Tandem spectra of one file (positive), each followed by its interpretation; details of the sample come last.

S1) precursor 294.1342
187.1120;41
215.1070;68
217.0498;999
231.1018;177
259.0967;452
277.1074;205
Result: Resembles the [M+NH4]+ spectrum of 3-(2,4-dihydroxypentyl)-8-hydroxy-6-methoxyisochromen-1-one (COc1cc(O)c2c(=O)oc(CC(O)CC(C)O)cc2c1, m/z 312.1442); the precursor differs by -H2O. That gives C15H20NO5+. Treat the relationship as a lead only. RT = 250 s.
Peak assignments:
- 215.1070: C14H15O2+ loss of CH5NO3
- 217.0498: C12H9O4+ loss of C3H11NO
- 231.1018: C14H15O3+ loss of CH5NO2
- 259.0967: C15H15O4+ loss of H2O + NH3
- 277.1074: C15H17O5+ loss of NH3

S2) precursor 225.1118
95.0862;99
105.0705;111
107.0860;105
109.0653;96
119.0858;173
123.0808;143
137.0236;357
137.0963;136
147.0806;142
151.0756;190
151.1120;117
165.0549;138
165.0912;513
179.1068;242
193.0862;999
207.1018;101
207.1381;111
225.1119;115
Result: Composition C12H17O4+; not identified further. RT = 251 s.
Peak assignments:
- 95.0862: C7H11+
- 105.0705: C8H9+
- 107.0860: C8H11+
- 109.0653: C7H9O+
- 119.0858: C9H11+
- 123.0808: C8H11O+
- 137.0236: C7H5O3+ loss of C5H12O
- 137.0963: C9H13O+ loss of C3H4O3
- 147.0806: C10H11O+ loss of C2H6O3
- 151.0756: C9H11O2+ loss of C3H6O2
- 151.1120: C10H15O+ loss of C2H2O3
- 165.0549: C9H9O3+ loss of C3H8O
- 165.0912: C10H13O2+ loss of C2H4O2
- 179.1068: C11H15O2+ loss of CH2O2
- 193.0862: C11H13O3+ loss of CH4O
- 207.1018: C12H15O3+ loss of H2O
- 225.1119: C12H17O4+ precursor

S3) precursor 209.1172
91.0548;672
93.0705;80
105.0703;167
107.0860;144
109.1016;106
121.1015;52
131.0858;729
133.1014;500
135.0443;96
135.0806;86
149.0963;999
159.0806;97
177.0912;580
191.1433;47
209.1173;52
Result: Composition C12H17O3+; not identified further. RT = 254 s.
Peak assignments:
- 91.0548: C7H7+
- 93.0705: C7H9+
- 105.0703: C8H9+
- 107.0860: C8H11+
- 109.1016: C8H13+
- 121.1015: C9H13+ loss of C3H4O3
- 131.0858: C10H11+ loss of C2H6O3
- 133.1014: C10H13+ loss of C2H4O3
- 135.0443: C8H7O2+ loss of C4H10O
- 135.0806: C9H11O+ loss of C3H6O2
- 149.0963: C10H13O+ loss of C2H4O2
- 159.0806: C11H11O+ loss of CH6O2
- 177.0912: C11H13O2+ loss of CH4O
- 209.1173: C12H17O3+ precursor

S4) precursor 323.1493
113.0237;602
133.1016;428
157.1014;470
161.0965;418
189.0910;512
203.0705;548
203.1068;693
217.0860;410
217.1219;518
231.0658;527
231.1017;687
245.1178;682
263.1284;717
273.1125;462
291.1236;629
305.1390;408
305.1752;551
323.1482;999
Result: Unassigned. RT = 258 s

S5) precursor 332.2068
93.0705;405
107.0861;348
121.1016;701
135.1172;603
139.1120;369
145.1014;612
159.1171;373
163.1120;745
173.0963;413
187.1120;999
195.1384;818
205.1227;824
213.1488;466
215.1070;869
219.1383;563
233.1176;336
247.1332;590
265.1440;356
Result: Likely formula C16H26O6 ([M+NH4]+, ion C16H30NO6+). RT = 267 s.
Peak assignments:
- 93.0705: C7H9+
- 107.0861: C8H11+
- 121.1016: C9H13+
- 135.1172: C10H15+
- 139.1120: C9H15O+
- 145.1014: C11H13+
- 159.1171: C12H15+
- 163.1120: C11H15O+
- 173.0963: C12H13O+
- 187.1120: C13H15O+
- 195.1384: C12H19O2+
- 205.1227: C13H17O2+
- 213.1488: C12H21O3+
- 215.1070: C14H15O2+
- 219.1383: C14H19O2+
- 233.1176: C14H17O3+ loss of C2H13NO3
- 247.1332: C15H19O3+ loss of CH11NO3
- 265.1440: C15H21O4+ loss of CH9NO2

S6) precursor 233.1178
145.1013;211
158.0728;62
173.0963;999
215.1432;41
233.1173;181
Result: Composition C14H17O3+; not identified further. May be an in-source fragment of S5. RT = 268 s.
Peak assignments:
- 145.1013: C11H13+ loss of C3H4O3
- 173.0963: C12H13O+ loss of C2H4O2
- 233.1173: C14H17O3+ precursor

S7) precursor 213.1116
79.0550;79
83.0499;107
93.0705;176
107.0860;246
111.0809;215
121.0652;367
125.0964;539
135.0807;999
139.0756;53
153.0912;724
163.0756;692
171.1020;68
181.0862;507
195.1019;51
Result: Composition C11H17O4+; not identified further. RT = 268 s.
Peak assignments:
- 79.0550: C6H7+
- 83.0499: C5H7O+
- 93.0705: C7H9+
- 107.0860: C8H11+
- 111.0809: C7H11O+
- 121.0652: C8H9O+ loss of C3H8O3
- 125.0964: C8H13O+ loss of C3H4O3
- 135.0807: C9H11O+ loss of C2H6O3
- 139.0756: C8H11O2+ loss of C3H6O2
- 153.0912: C9H13O2+ loss of C2H4O2
- 163.0756: C10H11O2+ loss of CH6O2
- 171.1020: C9H15O3+ loss of C2H2O
- 181.0862: C10H13O3+ loss of CH4O
- 195.1019: C11H15O3+ loss of H2O

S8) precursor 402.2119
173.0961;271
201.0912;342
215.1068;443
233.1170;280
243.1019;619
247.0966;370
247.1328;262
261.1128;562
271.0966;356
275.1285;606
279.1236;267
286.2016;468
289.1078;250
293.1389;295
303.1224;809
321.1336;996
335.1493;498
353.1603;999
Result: Composition C19H32NO8+; not identified further. RT = 274 s.
Peak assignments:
- 173.0961: C12H13O+
- 201.0912: C13H13O2+
- 215.1068: C14H15O2+
- 271.0966: C16H15O4+
- 275.1285: C16H19O4+
- 286.2016: C15H28NO4+
- 289.1078: C16H17O5+
- 293.1389: C16H21O5+
- 321.1336: C17H21O6+ loss of C2H11NO2
- 335.1493: C18H23O6+ loss of CH9NO2
- 353.1603: C18H25O7+ loss of CH7NO

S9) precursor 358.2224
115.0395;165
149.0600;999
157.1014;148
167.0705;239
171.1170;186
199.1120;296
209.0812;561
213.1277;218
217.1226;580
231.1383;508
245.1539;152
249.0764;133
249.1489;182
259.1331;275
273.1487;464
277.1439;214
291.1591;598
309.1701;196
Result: Likely formula C18H28O6 ([M+NH4]+, ion C18H32NO6+). RT = 285 s.
Peak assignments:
- 115.0395: C5H7O3+
- 149.0600: C9H9O2+
- 157.1014: C12H13+
- 167.0705: C9H11O3+
- 171.1170: C13H15+
- 213.1277: C15H17O+
- 231.1383: C15H19O2+
- 245.1539: C16H21O2+
- 249.1489: C15H21O3+
- 259.1331: C16H19O3+ loss of C2H13NO3
- 273.1487: C17H21O3+ loss of CH11NO3
- 277.1439: C16H21O4+ loss of C2H11NO2
- 309.1701: C17H25O5+ loss of CH7NO

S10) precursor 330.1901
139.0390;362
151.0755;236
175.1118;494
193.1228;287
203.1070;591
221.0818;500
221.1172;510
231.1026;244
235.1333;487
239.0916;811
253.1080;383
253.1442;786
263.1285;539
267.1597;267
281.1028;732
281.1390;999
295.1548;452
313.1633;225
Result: Likely formula C16H24O6 ([M+NH4]+, ion C16H28NO6+). RT = 286 s.
Peak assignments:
- 139.0390: C7H7O3+
- 151.0755: C9H11O2+
- 175.1118: C12H15O+
- 193.1228: C12H17O2+
- 203.1070: C13H15O2+
- 231.1026: C14H15O3+ loss of C2H13NO3
- 235.1333: C14H19O3+ loss of C2H9NO3
- 253.1080: C13H17O5+ loss of C3H11NO
- 253.1442: C14H21O4+ loss of C2H7NO2
- 263.1285: C15H19O4+ loss of CH9NO2
- 267.1597: C15H23O4+ loss of CH5NO2
- 281.1390: C15H21O5+ loss of CH7NO
- 295.1548: C16H23O5+ loss of H2O + NH3

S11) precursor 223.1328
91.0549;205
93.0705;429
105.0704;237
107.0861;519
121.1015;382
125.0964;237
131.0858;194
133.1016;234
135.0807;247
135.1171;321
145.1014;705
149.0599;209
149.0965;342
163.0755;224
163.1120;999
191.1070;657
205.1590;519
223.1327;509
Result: Composition C13H19O3+; not identified further. RT = 287 s.
Peak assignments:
- 91.0549: C7H7+
- 93.0705: C7H9+
- 105.0704: C8H9+
- 107.0861: C8H11+
- 121.1015: C9H13+
- 125.0964: C8H13O+ loss of C5H6O2
- 131.0858: C10H11+ loss of C3H8O3
- 133.1016: C10H13+ loss of C3H6O3
- 135.0807: C9H11O+ loss of C4H8O2
- 135.1171: C10H15+ loss of C3H4O3
- 145.1014: C11H13+ loss of C2H6O3
- 149.0599: C9H9O2+ loss of C4H10O
- 149.0965: C10H13O+ loss of C3H6O2
- 163.0755: C10H11O2+ loss of C3H8O
- 163.1120: C11H15O+ loss of C2H4O2
- 191.1070: C12H15O2+ loss of CH4O
- 223.1327: C13H19O3+ precursor

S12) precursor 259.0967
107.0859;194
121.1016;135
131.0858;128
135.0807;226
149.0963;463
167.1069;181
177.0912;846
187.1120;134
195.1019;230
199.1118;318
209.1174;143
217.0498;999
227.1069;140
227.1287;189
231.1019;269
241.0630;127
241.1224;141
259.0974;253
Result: Composition C15H15O4+; not identified further. RT = 289 s.
Peak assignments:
- 107.0859: C8H11+
- 131.0858: C10H11+
- 135.0807: C9H11O+
- 177.0912: C11H13O2+ loss of C4H2O2
- 187.1120: C13H15O+ loss of C2O3
- 217.0498: C12H9O4+ loss of C3H6
- 231.1019: C14H15O3+ loss of CO
- 259.0974: C15H15O4+ precursor

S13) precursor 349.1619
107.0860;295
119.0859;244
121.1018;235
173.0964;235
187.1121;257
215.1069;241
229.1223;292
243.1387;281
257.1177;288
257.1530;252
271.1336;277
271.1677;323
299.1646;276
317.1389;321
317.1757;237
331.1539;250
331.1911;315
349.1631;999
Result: Composition C17H26NaO6+; not identified further. Another ion of the same compound would help confirm this. RT = 291 s.
Peak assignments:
- 107.0860: C8H11+
- 119.0859: C9H11+
- 121.1018: C9H13+
- 173.0964: C12H13O+
- 187.1121: C13H15O+
- 215.1069: C14H15O2+
- 243.1387: C16H19O2+
- 257.1177: C16H17O3+ loss of CH9NaO3
- 257.1530: C15H22NaO2+ loss of C2H4O4
- 271.1336: C17H19O3+ loss of H7NaO3
- 271.1677: C16H24NaO2+ loss of CH2O4
- 331.1539: C17H24NaO5+ loss of H2O
- 349.1631: C17H26NaO6+ precursor

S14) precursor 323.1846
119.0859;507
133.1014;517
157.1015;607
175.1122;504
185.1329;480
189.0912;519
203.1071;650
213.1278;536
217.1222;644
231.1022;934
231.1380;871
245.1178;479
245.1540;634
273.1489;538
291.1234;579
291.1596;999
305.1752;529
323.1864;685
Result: Composition C18H27O5+; not identified further. RT = 298 s.
Peak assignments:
- 119.0859: C9H11+
- 133.1014: C10H13+
- 157.1015: C12H13+
- 175.1122: C12H15O+
- 185.1329: C14H17+
- 189.0912: C12H13O2+
- 203.1071: C13H15O2+
- 213.1278: C15H17O+
- 231.1380: C15H19O2+ loss of C3H8O3
- 245.1178: C15H17O3+ loss of C3H10O2
- 245.1540: C16H21O2+ loss of C2H6O3
- 273.1489: C17H21O3+ loss of CH6O2
- 291.1596: C17H23O4+ loss of CH4O
- 305.1752: C18H25O4+ loss of H2O
- 323.1864: C18H27O5+ precursor

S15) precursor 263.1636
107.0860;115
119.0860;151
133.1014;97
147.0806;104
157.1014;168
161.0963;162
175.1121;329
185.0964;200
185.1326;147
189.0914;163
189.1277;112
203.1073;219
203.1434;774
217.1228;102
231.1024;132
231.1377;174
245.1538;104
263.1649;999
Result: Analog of Damsin (C=C1C(=O)OC2C1CCC(C)C1CCC(=O)C12C); mass difference +14.0157, +CH2. Ion C16H23O3+, neutral C16H22O3. The scaffold is a hypothesis. RT = 300 s.
Peak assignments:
- 107.0860: C8H11+
- 119.0860: C9H11+
- 133.1014: C10H13+
- 147.0806: C10H11O+
- 157.1014: C12H13+
- 161.0963: C11H13O+
- 175.1121: C12H15O+ loss of C4H8O2
- 185.0964: C13H13O+ loss of C3H10O2
- 185.1326: C14H17+ loss of C2H6O3
- 189.0914: C12H13O2+ loss of C4H10O
- 189.1277: C13H17O+ loss of C3H6O2
- 203.1073: C13H15O2+ loss of C3H8O
- 203.1434: C14H19O+ loss of C2H4O2
- 245.1538: C16H21O2+ loss of H2O
- 263.1649: C16H23O3+ precursor

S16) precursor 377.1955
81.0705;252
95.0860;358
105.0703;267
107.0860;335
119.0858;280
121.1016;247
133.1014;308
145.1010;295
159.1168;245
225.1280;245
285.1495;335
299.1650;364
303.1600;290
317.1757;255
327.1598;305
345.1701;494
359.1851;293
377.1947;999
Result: Not annotated. RT = 301 s

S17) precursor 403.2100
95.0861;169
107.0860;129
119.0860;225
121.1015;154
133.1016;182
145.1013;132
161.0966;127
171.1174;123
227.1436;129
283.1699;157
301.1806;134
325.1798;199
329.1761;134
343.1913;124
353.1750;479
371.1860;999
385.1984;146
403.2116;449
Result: Composition C23H31O6+; not identified further. RT = 307 s.
Peak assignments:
- 95.0861: C7H11+
- 107.0860: C8H11+
- 119.0860: C9H11+
- 121.1015: C9H13+
- 133.1016: C10H13+
- 145.1013: C11H13+
- 161.0966: C11H13O+
- 171.1174: C13H15+
- 227.1436: C16H19O+
- 283.1699: C19H23O2+
- 301.1806: C19H25O3+
- 329.1761: C20H25O4+ loss of C3H6O2
- 343.1913: C21H27O4+ loss of C2H4O2
- 353.1750: C22H25O4+ loss of CH6O2
- 371.1860: C22H27O5+ loss of CH4O
- 403.2116: C23H31O6+ precursor

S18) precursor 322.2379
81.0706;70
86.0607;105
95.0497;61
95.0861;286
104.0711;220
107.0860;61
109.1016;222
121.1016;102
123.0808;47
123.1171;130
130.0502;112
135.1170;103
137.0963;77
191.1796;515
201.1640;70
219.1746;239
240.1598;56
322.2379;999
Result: Composition C19H32NO3+; not identified further. RT = 309 s.
Peak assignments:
- 81.0706: C6H9+
- 86.0607: C4H8NO+
- 95.0497: C6H7O+
- 95.0861: C7H11+
- 104.0711: C4H10NO2+
- 107.0860: C8H11+
- 109.1016: C8H13+
- 121.1016: C9H13+
- 123.0808: C8H11O+
- 123.1171: C9H15+
- 130.0502: C5H8NO3+
- 135.1170: C10H15+
- 137.0963: C9H13O+
- 191.1796: C14H23+
- 201.1640: C15H21+
- 219.1746: C15H23O+
- 240.1598: C13H22NO3+ loss of C6H10
- 322.2379: C19H32NO3+ precursor

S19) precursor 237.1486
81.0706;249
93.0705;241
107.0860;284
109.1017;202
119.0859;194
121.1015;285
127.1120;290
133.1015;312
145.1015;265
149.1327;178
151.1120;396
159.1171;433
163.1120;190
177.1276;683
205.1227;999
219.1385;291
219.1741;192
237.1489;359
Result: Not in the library, but it fragments like Methyl jasmonate (CCC=CCC1C(=O)CCC1CC(=O)OC) offset by +12.0000 = +C. So [M+H]+ of C14H20O3. The link is tentative. RT = 309 s.
Peak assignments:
- 81.0706: C6H9+
- 93.0705: C7H9+
- 107.0860: C8H11+
- 109.1017: C8H13+
- 119.0859: C9H11+
- 121.1015: C9H13+
- 133.1015: C10H13+
- 145.1015: C11H13+ loss of C3H8O3
- 149.1327: C11H17+ loss of C3H4O3
- 151.1120: C10H15O+ loss of C4H6O2
- 159.1171: C12H15+ loss of C2H6O3
- 163.1120: C11H15O+ loss of C3H6O2
- 177.1276: C12H17O+ loss of C2H4O2
- 205.1227: C13H17O2+ loss of CH4O
- 219.1385: C14H19O2+ loss of H2O
- 237.1489: C14H21O3+ precursor

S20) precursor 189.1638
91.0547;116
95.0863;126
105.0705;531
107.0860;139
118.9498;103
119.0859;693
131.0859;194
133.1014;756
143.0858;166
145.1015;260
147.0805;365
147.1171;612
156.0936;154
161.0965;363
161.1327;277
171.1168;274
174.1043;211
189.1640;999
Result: Composition C14H21+; not identified further. RT = 312 s.
Peak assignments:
- 91.0547: C7H7+ loss of C7H14
- 95.0863: C7H11+ loss of C7H10
- 105.0705: C8H9+ loss of C6H12
- 107.0860: C8H11+ loss of C6H10
- 119.0859: C9H11+ loss of C5H10
- 131.0859: C10H11+ loss of C4H10
- 133.1014: C10H13+ loss of C4H8
- 145.1015: C11H13+ loss of C3H8
- 147.1171: C11H15+ loss of C3H6
- 161.1327: C12H17+ loss of C2H4
- 189.1640: C14H21+ precursor

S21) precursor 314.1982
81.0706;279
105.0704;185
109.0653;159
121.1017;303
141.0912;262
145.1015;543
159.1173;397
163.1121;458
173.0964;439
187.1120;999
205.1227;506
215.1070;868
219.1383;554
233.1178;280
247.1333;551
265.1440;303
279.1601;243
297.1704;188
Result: Likely formula C16H24O5 ([M+NH4]+, ion C16H28NO5+). RT = 316 s.
Peak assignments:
- 81.0706: C6H9+
- 105.0704: C8H9+
- 109.0653: C7H9O+
- 121.1017: C9H13+
- 141.0912: C8H13O2+
- 145.1015: C11H13+
- 159.1173: C12H15+
- 163.1121: C11H15O+
- 187.1120: C13H15O+
- 205.1227: C13H17O2+
- 215.1070: C14H15O2+ loss of C2H13NO3
- 219.1383: C14H19O2+ loss of C2H9NO3
- 233.1178: C14H17O3+ loss of C2H11NO2
- 247.1333: C15H19O3+ loss of CH9NO2
- 265.1440: C15H21O4+ loss of CH7NO
- 279.1601: C16H23O4+ loss of H2O + NH3
- 297.1704: C16H25O5+ loss of NH3

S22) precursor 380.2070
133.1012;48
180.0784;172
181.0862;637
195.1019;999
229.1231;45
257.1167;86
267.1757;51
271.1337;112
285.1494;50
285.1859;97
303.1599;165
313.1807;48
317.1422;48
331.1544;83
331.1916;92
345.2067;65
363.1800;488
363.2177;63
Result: Likely formula C20H26O6 ([M+NH4]+, ion C20H30NO6+). RT = 316 s.
Peak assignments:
- 133.1012: C10H13+
- 180.0784: C10H12O3+•
- 181.0862: C10H13O3+
- 195.1019: C11H15O3+
- 229.1231: C15H17O2+
- 267.1757: C19H23O+
- 271.1337: C17H19O3+
- 285.1494: C18H21O3+ loss of C2H9NO3
- 285.1859: C19H25O2+ loss of CH5NO4
- 303.1599: C18H23O4+ loss of C2H7NO2
- 331.1544: C19H23O5+ loss of CH7NO
Candidates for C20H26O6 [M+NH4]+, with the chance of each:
- COc1cc(CCc2cc(OC)c(OC)c(OC)c2)cc(OC)c1OC: 12%
- not listed: 88%

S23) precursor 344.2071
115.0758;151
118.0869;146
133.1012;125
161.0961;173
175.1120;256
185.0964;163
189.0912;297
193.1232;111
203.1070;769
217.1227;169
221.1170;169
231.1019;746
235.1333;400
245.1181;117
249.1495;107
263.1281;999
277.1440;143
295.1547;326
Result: Likely formula C17H26O6 ([M+NH4]+, ion C17H30NO6+). RT = 317 s.
Peak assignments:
- 115.0758: C6H11O2+
- 133.1012: C10H13+
- 161.0961: C11H13O+
- 175.1120: C12H15O+
- 185.0964: C13H13O+
- 189.0912: C12H13O2+
- 193.1232: C12H17O2+
- 217.1227: C14H17O2+
- 231.1019: C14H15O3+
- 235.1333: C14H19O3+
- 245.1181: C15H17O3+ loss of C2H13NO3
- 249.1495: C15H21O3+ loss of C2H9NO3
- 263.1281: C15H19O4+ loss of C2H11NO2
- 277.1440: C16H21O4+ loss of CH9NO2
- 295.1547: C16H23O5+ loss of CH7NO

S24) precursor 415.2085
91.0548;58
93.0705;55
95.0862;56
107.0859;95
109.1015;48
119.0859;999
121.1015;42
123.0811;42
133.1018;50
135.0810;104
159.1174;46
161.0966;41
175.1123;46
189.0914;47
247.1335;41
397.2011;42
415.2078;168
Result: Likely formula C22H32O6 ([M+Na]+, ion C22H32NaO6+). RT = 319 s.
Peak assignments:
- 91.0548: C7H7+
- 93.0705: C7H9+
- 95.0862: C7H11+
- 107.0859: C8H11+
- 109.1015: C8H13+
- 119.0859: C9H11+
- 121.1015: C9H13+
- 123.0811: C8H11O+
- 133.1018: C10H13+
- 135.0810: C9H11O+
- 159.1174: C12H15+
- 161.0966: C11H13O+
- 175.1123: C12H15O+
- 189.0914: C12H13O2+
- 247.1335: C15H19O3+
- 397.2011: C22H30NaO5+ loss of H2O
- 415.2078: C22H32NaO6+ precursor
Candidates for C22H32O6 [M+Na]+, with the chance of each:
- CC(=O)OC1(C)C(OC(=O)C2(C)OC2C)CCC2(C)CC(=O)C(=C(C)C)CC21: 7%
- COC1=CC(C)C2CC3OC(O)CC4C(C)C5OCOC5C(C2(C)C1=O)C34C: 6%
- Nigakilactone B, COC1=CC(C)C2CC3OC(=O)CC4C(C)C(OC)C(O)C(C2(C)C1=O)C34C: 5%
- not listed: 82%

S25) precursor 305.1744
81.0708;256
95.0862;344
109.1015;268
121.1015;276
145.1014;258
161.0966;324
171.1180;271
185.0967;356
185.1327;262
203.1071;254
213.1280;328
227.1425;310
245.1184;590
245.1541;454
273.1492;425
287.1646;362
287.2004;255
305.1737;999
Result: Not annotated. RT = 322 s

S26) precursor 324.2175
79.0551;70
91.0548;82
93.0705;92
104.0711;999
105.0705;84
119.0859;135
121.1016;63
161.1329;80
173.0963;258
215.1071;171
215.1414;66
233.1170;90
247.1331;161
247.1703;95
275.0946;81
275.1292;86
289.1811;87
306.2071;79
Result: Composition C18H30NO4+; not identified further. RT = 323 s.
Peak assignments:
- 79.0551: C6H7+
- 91.0548: C7H7+
- 93.0705: C7H9+
- 104.0711: C4H10NO2+
- 105.0705: C8H9+
- 119.0859: C9H11+
- 121.1016: C9H13+
- 161.1329: C12H17+
- 173.0963: C12H13O+
- 247.1331: C15H19O3+ loss of C3H11NO
- 247.1703: C16H23O2+ loss of C2H7NO2
- 289.1811: C18H25O3+ loss of H2O + NH3
- 306.2071: C18H28NO3+ loss of H2O

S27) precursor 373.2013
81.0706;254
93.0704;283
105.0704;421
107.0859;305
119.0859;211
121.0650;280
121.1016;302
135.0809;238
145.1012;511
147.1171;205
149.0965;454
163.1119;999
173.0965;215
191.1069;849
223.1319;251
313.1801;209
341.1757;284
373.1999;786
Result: No annotation. RT = 323 s

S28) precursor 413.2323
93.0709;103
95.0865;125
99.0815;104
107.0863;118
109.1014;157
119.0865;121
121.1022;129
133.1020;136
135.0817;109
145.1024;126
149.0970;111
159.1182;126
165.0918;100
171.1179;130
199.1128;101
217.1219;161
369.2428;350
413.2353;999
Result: Composition C25H33O5+; not identified further. RT = 328 s.
Peak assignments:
- 93.0709: C7H9+
- 95.0865: C7H11+
- 99.0815: C6H11O+
- 107.0863: C8H11+
- 109.1014: C8H13+
- 119.0865: C9H11+
- 121.1022: C9H13+
- 133.1020: C10H13+
- 135.0817: C9H11O+
- 145.1024: C11H13+
- 149.0970: C10H13O+
- 159.1182: C12H15+
- 165.0918: C10H13O2+
- 171.1179: C13H15+
- 199.1128: C14H15O+
- 369.2428: C24H33O3+ loss of CO2
- 413.2353: C25H33O5+ precursor

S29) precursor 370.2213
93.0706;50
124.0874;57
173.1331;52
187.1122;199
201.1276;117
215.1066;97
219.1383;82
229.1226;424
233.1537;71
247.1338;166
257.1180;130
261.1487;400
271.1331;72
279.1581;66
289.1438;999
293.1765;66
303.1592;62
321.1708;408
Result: Likely formula C19H28O6 ([M+NH4]+, ion C19H32NO6+). RT = 330 s.
Peak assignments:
- 93.0706: C7H9+
- 173.1331: C13H17+
- 187.1122: C13H15O+
- 201.1276: C14H17O+
- 219.1383: C14H19O2+
- 233.1537: C15H21O2+
- 257.1180: C16H17O3+
- 261.1487: C16H21O3+
- 271.1331: C17H19O3+ loss of C2H13NO3
- 289.1438: C17H21O4+ loss of C2H11NO2
- 293.1765: C17H25O4+ loss of C2H7NO2
- 303.1592: C18H23O4+ loss of CH9NO2
- 321.1708: C18H25O5+ loss of CH7NO

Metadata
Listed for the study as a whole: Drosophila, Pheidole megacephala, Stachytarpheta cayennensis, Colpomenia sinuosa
Instrument: Q Exactive
Extract: methanol (100%)
Latitude and longitude as deposited: 21.63 N, 158.05 W
Method: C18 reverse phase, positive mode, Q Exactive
Material: seawater dissolved organic matter
Study: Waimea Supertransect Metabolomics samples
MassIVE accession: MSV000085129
